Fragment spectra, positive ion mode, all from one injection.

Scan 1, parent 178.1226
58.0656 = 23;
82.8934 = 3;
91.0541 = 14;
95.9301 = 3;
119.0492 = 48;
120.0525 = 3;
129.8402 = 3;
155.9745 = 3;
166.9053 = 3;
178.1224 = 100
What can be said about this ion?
Composition C11H16NO+; not identified further. Class: Benzene and substituted derivatives. (p = 1.00). Elutes at 1.8 min.
Ranked candidates for C11H16NO [M]+: 0.18 (3-formylphenyl)methyl-trimethylazanium, C[N+](C)(C)Cc1cccc(C=O)c1; 0.18 (2-formylphenyl)methyl-trimethylazanium, C[N+](C)(C)Cc1ccccc1C=O; 0.16 trimethyl(phenacyl)azanium, C[N+](C)(C)CC(=O)c1ccccc1; 0.04 (4-formylphenyl)methyl-trimethylazanium, C[N+](C)(C)Cc1ccc(C=O)cc1; 0.44 not listed
Annotated peaks: m/z 178.1224 C11H16NO+ (precursor); m/z 119.0492 C8H7O+ loss of C3H9N; m/z 91.0541 C7H7+ loss of C4H9NO; m/z 58.0656 C3H8N+

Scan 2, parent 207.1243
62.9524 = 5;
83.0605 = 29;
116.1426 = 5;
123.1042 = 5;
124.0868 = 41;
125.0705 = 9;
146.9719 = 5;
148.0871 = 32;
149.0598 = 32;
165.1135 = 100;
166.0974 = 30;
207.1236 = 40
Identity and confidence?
C10H15N4O+; most likely C10H14N4O as [M+H]+. No structure assigned. (p = 0.79). Elutes at 1.9 min.
Annotated peaks: m/z 207.1236 C10H15N4O+ (precursor); m/z 166.0974 C8H12N3O+ loss of C2H3N; m/z 165.1135 C8H13N4+ loss of C2H2O; m/z 148.0871 C8H10N3+ loss of C2H5NO; m/z 125.0705 C6H9N2O+ loss of C4H6N2; m/z 124.0868 C6H10N3+ loss of C4H5NO; m/z 83.0605 C4H7N2+

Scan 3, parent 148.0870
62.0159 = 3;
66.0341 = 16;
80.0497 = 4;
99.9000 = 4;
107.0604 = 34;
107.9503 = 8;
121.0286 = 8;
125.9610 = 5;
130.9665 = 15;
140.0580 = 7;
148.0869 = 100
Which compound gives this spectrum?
Composition C8H10N3+; not identified further. (p = 0.97). Elutes at 1.9 min.
Annotated peaks: m/z 148.0869 C8H10N3+ (precursor); m/z 107.0604 C6H7N2+ loss of C2H3N; m/z 80.0497 C5H6N+ loss of C3H4N2; m/z 66.0341 C4H4N+ loss of C4H6N2

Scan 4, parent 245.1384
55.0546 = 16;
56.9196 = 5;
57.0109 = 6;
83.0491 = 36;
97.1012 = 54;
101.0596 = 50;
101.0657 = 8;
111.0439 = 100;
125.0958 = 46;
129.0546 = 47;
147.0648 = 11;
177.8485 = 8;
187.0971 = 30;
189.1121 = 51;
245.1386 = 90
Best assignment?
Best ion formula, uncertain: C12H21O5+. (p = 0.77). Elutes at 2.0 min.
Annotated peaks: m/z 245.1386 C12H21O5+ (precursor); m/z 189.1121 C9H17O4+ loss of C3H4O; m/z 187.0971 C9H15O4+ loss of C3H6O; m/z 147.0648 C6H11O4+ loss of C6H10O; m/z 129.0546 C6H9O3+; m/z 125.0958 C8H13O+; m/z 111.0439 C6H7O2+; m/z 101.0596 C5H9O2+; m/z 97.1012 C7H13+; m/z 83.0491 C5H7O+; m/z 55.0546 C4H7+

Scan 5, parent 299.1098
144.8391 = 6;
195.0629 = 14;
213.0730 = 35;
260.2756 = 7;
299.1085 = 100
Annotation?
Composition C12H20NaO7+; not identified further. (p = 0.95). Elutes at 2.0 min.
Annotated peaks: m/z 299.1085 C12H20NaO7+ (precursor); m/z 213.0730 C8H14NaO5+ loss of C4H6O2; m/z 195.0629 C8H12NaO4+

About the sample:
Mass spectrometer: Q Exactive
Run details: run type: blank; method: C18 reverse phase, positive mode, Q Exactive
Dataset: ONR Primary - plasma
Repository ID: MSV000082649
